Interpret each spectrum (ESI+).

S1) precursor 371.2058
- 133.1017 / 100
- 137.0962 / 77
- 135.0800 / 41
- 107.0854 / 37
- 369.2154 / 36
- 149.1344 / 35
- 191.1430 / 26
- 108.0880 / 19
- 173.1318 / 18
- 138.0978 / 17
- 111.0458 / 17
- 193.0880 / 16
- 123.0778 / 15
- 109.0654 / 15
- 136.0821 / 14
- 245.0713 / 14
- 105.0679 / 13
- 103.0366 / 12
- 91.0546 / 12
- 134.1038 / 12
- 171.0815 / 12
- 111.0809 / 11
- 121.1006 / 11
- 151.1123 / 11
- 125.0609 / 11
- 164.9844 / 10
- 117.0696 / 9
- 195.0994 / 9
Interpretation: Composition C19H31O7+; not identified further. (p = 0.96). tR 3.0 min.
Annotated peaks: 91.0546 C7H7+; 107.0854 C8H11+; 109.0654 C7H9O+; 111.0809 C7H11O+; 117.0696 C9H9+; 121.1006 C9H13+; 133.1017 C10H13+; 135.0800 C9H11O+; 137.0962 C9H13O+; 151.1123 C10H15O+; 171.0815 C12H11O+; 173.1318 C13H17+; 191.1430 C13H19O+

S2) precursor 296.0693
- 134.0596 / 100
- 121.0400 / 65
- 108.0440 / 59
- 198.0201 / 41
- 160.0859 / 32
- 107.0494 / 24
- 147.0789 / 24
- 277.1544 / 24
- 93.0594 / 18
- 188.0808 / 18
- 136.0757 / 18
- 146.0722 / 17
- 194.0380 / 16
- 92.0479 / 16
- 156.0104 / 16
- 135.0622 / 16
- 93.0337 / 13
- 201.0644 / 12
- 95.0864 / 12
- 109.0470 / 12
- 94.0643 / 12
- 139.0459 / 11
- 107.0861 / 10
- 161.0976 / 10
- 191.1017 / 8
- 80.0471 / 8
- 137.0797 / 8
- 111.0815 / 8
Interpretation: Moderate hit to Acetyl-sulfamethoxazole, c1(S(=O)(=O)Nc2cc(C)on2)ccc(NC(C)=O)cc1; C12H13N3O4S as [M+H]+. The formula is firmer than the structure. tR 3.2 min.
Annotated peaks: 93.0337 C6H5O+; 94.0643 C6H8N+; 108.0440 C6H6NO+; 134.0596 C8H8NO+; 136.0757 C8H10NO+; 146.0722 C8H8N3+; 147.0789 C8H9N3+•; 156.0104 C6H6NO2S+; 188.0808 C10H10N3O+; 194.0380 C8H8N3OS+

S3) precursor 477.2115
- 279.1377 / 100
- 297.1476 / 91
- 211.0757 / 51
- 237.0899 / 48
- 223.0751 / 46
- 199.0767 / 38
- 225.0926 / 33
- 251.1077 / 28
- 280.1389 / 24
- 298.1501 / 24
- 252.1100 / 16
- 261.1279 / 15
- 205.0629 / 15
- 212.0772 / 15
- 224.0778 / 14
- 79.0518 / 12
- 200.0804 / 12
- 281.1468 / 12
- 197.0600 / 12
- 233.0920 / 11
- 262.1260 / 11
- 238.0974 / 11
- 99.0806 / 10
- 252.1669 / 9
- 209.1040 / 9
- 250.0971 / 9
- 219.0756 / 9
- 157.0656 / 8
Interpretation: Ion C25H33O9+, likely [M+H]+ of C25H32O9; structure open. (p = 0.95). tR 3.3 min.
Annotated peaks: 99.0806 C6H11O+; 157.0656 C11H9O+; 197.0600 C13H9O2+; 199.0767 C13H11O2+; 211.0757 C14H11O2+; 223.0751 C15H11O2+; 225.0926 C15H13O2+; 237.0899 C16H13O2+; 238.0974 C16H14O2+•; 251.1077 C17H15O2+; 261.1279 C19H17O+; 279.1377 C19H19O2+; 297.1476 C19H21O3+

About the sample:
Organism or sample type: Homo sapiens
Acquired on: maXis
Material: hand skin swab
Side: Left
Treatment: immunosuppressant therapy after organ transplant
Method: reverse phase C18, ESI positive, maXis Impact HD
Extract: methanol 100%
Time: clinic visit
Clinical group: transplant recipients, chronic illness
Dataset: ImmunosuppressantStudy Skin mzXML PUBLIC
